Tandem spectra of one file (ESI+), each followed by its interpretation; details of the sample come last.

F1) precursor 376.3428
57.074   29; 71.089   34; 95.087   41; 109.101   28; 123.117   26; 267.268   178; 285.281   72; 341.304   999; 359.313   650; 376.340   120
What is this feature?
Likely formula C21H42O4 ([M+NH4]+, ion C21H46NO4+). (p = 1.00). It comes off at 221 s.

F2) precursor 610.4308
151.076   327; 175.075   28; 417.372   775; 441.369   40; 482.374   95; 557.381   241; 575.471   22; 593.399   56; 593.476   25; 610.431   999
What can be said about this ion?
Likely formula C34H56O8 ([M+NH4]+, ion C34H60NO8+). (p = 1.00). It comes off at 176 s.
Structure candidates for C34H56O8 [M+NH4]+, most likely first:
- Cc1c(OC2OC(C(=O)O)C(O)C(O)C2O)cc2c(c1C)OC(C)(CCCC(C)CCCC(C)CCCC(C)C)CC2 (in silico) 0.19
- not listed 0.81

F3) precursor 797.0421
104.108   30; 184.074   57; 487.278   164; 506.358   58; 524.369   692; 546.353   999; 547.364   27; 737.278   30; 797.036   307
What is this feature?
Unknown. It comes off at 150 s.

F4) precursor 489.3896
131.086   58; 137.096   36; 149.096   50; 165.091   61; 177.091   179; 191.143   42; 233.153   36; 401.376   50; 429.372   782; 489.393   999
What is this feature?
The ion is C31H53O4+. (p = 0.98). It comes off at 340 s.

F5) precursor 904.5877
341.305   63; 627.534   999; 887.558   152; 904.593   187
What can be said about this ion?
Likely formula C47H83O13P ([M+NH4]+, ion C47H87NO13P+). (p = 0.99). It comes off at 353 s.

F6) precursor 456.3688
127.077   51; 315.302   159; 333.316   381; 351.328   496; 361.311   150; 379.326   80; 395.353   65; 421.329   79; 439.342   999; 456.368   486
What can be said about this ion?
Likely formula C26H46O5 ([M+NH4]+, ion C26H50NO5+). Class: Fatty Acyls. (p = 0.99). It comes off at 237 s.
Structure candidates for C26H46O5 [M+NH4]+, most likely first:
- CCCCCCCCCCCCCCCCCC=C1CC(CO)(COC(C)=O)OC1=O 0.46
- not listed 0.54

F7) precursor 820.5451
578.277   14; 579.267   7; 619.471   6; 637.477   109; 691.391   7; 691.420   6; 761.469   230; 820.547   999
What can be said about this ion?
Likely formula C44H80NO9P ([M+Na]+, ion C44H80NNaO9P+). Class: Glycerophospholipids. (p = 0.90). It comes off at 304 s.

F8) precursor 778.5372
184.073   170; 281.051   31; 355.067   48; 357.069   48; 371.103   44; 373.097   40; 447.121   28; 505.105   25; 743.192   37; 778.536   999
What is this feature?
Fragments are those of a phosphatidylcholine. Mass fits PC 36:6, C44H76NO8P, as [M+H]+. Sum composition; the individual chains are not resolved. It comes off at 327 s.

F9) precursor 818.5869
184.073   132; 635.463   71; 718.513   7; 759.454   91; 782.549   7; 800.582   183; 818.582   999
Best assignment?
Not annotated. It comes off at 266 s.

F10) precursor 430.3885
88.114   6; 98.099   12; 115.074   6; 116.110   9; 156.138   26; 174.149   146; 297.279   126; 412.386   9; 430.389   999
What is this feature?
Likely formula C25H51NO4 ([M+H]+, ion C25H52NO4+). (p = 0.98). It comes off at 257 s.
Structure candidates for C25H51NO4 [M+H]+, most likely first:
- CCCCCCCCCCCCCCCC(=O)OC(C)CN(CC(C)O)CC(C)O (in silico) 0.17
- not listed 0.83

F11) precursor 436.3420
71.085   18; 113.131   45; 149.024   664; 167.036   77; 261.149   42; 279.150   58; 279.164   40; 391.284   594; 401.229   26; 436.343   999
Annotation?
Likely formula C26H42O4 ([M+NH4]+, ion C26H46NO4+). (p = 0.94). It comes off at 203 s.

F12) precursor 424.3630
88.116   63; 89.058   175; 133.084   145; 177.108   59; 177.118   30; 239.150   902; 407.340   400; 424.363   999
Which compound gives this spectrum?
Laureth-5, CCCCCCCCCCCCOCCOCCOCCOCCOCCO or a close isomer (C22H46O6, [M+NH4]+). (p = 0.95). It comes off at 272 s.
Structure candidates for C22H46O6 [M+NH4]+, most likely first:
- Laureth-5, CCCCCCCCCCCCOCCOCCOCCOCCOCCO 0.39
- CCCCCCCCCCC(C)OCCOCCOCCOCCOCCO 0.04
- not listed 0.57

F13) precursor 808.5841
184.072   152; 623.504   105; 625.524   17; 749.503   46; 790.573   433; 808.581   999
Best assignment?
Likely formula C46H82NO8P ([M+H]+, ion C46H83NO8P+). (p = 0.90). It comes off at 306 s.

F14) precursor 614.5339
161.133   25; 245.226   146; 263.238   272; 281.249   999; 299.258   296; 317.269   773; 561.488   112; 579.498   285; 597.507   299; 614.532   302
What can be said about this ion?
Likely formula C36H68O6 ([M+NH4]+, ion C36H72NO6+). (p = 0.91). It comes off at 173 s.

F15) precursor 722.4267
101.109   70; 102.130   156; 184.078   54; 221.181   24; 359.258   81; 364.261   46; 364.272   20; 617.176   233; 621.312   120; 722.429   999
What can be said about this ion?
No confident match or formula. It comes off at 308 s.

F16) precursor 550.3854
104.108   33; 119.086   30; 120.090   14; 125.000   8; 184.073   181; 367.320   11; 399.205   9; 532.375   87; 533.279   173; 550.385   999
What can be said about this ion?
LPC 20:1, C28H56NO7P, [M+H]+; lysophosphatidylcholine by its class-specific fragments. It comes off at 160 s.

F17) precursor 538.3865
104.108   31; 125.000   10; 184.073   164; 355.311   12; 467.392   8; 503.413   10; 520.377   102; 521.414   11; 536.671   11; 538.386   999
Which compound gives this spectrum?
Level 3: LPC 19:0 | C27H56NO7P | [M+H]+. It comes off at 180 s.

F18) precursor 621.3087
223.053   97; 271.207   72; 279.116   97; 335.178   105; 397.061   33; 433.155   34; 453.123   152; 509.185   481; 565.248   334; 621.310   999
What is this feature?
Likely formula C33H50O7P2 ([M+H]+, ion C33H51O7P2+). Class: Benzene and substituted derivatives. (p = 0.95). It comes off at 277 s.
Structure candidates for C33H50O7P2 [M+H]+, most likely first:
- CC(C)(C)c1ccc(OP2OCC3(CO2)COP(=O)(Oc2ccc(C(C)(C)C)cc2C(C)(C)C)OC3)c(C(C)(C)C)c1 0.30
- CC(C)(C)c1ccc(OP2(=O)OCC3(CO2)COP(=O)(c2ccc(C(C)(C)C)cc2C(C)(C)C)OC3)c(C(C)(C)C)c1 (in silico) 0.04
- not listed 0.66

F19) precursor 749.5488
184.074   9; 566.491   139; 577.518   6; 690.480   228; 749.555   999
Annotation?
Likely formula C41H79N2O6P ([M+Na]+, ion C41H79N2NaO6P+). (p = 0.99). It comes off at 344 s.

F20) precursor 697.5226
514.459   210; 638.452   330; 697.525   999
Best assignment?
[M+Na]+ of SM 32:1;O2, C37H75N2O6P. (p = 0.97). It comes off at 321 s.

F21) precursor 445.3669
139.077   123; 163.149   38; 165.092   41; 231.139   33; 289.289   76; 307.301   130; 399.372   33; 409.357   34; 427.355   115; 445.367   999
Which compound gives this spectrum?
The ion is C29H49O3+. (p = 0.98). It comes off at 302 s.

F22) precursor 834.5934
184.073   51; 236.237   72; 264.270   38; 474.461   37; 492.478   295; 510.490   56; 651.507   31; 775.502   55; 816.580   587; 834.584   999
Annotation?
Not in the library, but it fragments like Hex2Cer 26:1;O2 offset by +84.0939 = +C6H12. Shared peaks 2, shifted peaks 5. So [M+H]+ of C44H83NO13. The link is tentative. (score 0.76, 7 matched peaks). It comes off at 312 s.

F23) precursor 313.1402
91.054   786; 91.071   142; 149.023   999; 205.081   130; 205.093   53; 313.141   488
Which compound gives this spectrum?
Benzyl butyl phthalate, CCCCOC(=O)c1ccccc1C(=O)OCc1ccccc1 or a close isomer (C19H20O4, [M+H]+). (p = 0.95). It comes off at 327 s.
Structure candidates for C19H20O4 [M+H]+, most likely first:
- Benzyl butyl phthalate, CCCCOC(=O)c1ccccc1C(=O)OCc1ccccc1 0.45
- not listed 0.55

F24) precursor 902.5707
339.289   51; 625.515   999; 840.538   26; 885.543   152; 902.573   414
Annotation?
[M+NH4]+ of PI 38:5, C47H81O13P (rule-based lipid annotation). It comes off at 319 s.

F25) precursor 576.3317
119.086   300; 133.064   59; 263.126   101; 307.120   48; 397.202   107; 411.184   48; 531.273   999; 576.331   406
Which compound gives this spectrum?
Unassigned. It comes off at 181 s.

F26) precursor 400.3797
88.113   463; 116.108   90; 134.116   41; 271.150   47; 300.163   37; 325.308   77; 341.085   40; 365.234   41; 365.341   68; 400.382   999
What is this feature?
Likely formula C24H49NO3 ([M+H]+, ion C24H50NO3+). Class: Fatty Acyls. (p = 0.92). It comes off at 264 s.
Structure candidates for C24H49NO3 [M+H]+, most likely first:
- N,N-bis(3-hydroxypropyl)octadecanamide, CCCCCCCCCCCCCCCCCC(=O)N(CCCO)CCCO 0.10
- N,N-bis(2-hydroxypropyl)octadecanamide, CCCCCCCCCCCCCCCCCC(=O)N(CC(C)O)CC(C)O 0.04
- not listed 0.86

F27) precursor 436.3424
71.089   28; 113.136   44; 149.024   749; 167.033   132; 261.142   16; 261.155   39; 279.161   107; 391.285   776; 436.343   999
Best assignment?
Likely formula C26H42O4 ([M+NH4]+, ion C26H46NO4+). (p = 0.94). It comes off at 244 s.

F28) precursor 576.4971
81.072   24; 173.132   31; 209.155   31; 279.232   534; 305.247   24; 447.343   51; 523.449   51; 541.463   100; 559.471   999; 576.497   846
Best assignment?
Likely formula C36H62O4 ([M+NH4]+, ion C36H66NO4+). Class: Fatty Acyls. (p = 0.98). It comes off at 239 s.

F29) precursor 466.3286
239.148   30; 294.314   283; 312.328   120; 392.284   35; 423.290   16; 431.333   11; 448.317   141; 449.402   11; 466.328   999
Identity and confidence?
Likely formula C23H48NO6P ([M+H]+, ion C23H49NO6P+). (p = 0.96). It comes off at 178 s.

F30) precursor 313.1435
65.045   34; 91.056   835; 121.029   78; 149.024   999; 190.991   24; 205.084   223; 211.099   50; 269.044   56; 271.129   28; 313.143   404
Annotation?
Not annotated. It comes off at 201 s.

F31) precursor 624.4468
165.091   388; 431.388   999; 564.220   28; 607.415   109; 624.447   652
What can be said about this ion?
Likely formula C35H58O8 ([M+NH4]+, ion C35H62NO8+). (p = 1.00). It comes off at 184 s.
Structure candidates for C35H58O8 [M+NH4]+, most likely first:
- Cc1c(C)c2c(c(C)c1OC1OC(C(=O)O)C(O)C(O)C1O)CCC(C)(CCCC(C)CCCC(C)CCCC(C)C)O2 (in silico) 0.23
- not listed 0.77

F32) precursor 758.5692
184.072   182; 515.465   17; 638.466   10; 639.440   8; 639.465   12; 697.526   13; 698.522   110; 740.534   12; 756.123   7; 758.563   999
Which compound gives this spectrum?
Level 3: PC 34:2 | C42H80NO8P | [M+H]+. It comes off at 311 s.

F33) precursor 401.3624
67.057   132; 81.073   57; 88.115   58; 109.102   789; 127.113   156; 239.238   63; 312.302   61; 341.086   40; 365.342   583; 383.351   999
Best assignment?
Likely formula C24H48O4 ([M+H]+, ion C24H49O4+). (p = 1.00). It comes off at 216 s.

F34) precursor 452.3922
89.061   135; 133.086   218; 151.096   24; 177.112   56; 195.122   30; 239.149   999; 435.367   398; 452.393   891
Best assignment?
Likely formula C24H50O6 ([M+NH4]+, ion C24H54NO6+). (p = 0.98). It comes off at 152 s.
Structure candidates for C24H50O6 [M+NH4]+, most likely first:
- CCCCCCCCCCCCCCOCCOCCOCCOCCOCCO 0.43
- CCCCCCCCCCCCC(C)OCCOCCOCCOCCOCCO (in silico) 0.05
- not listed 0.52

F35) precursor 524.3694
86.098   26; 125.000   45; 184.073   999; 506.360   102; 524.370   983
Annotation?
The ion is C26H55NO7P+. (p = 1.00). It comes off at 140 s.

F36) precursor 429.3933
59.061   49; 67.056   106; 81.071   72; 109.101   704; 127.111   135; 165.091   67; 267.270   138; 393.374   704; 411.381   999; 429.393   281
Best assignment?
Likely formula C26H52O4 ([M+H]+, ion C26H53O4+). (p = 1.00). It comes off at 275 s.

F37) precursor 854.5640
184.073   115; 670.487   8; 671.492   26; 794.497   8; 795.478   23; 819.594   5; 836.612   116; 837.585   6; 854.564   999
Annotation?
Fragments are those of a phosphatidylcholine. Mass fits PC 42:10, C50H80NO8P, as [M+H]+. Sum composition; the individual chains are not resolved. It comes off at 352 s.

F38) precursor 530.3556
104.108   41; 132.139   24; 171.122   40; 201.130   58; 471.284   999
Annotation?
The ion is C26H54NNaO6P+. (p = 0.95). It comes off at 176 s.
Structure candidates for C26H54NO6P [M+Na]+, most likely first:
- CCCCCCCCCCCCCCCCCC1OCC(COP(=O)([O-])OCC[N+](C)(C)C)O1 0.22
- not listed 0.78

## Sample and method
Sample: run type: pooled QC; method: positive mode
Dataset: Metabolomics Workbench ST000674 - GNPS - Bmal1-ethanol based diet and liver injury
Tags: Metabolomics Workbench, ST000674, MS analysis
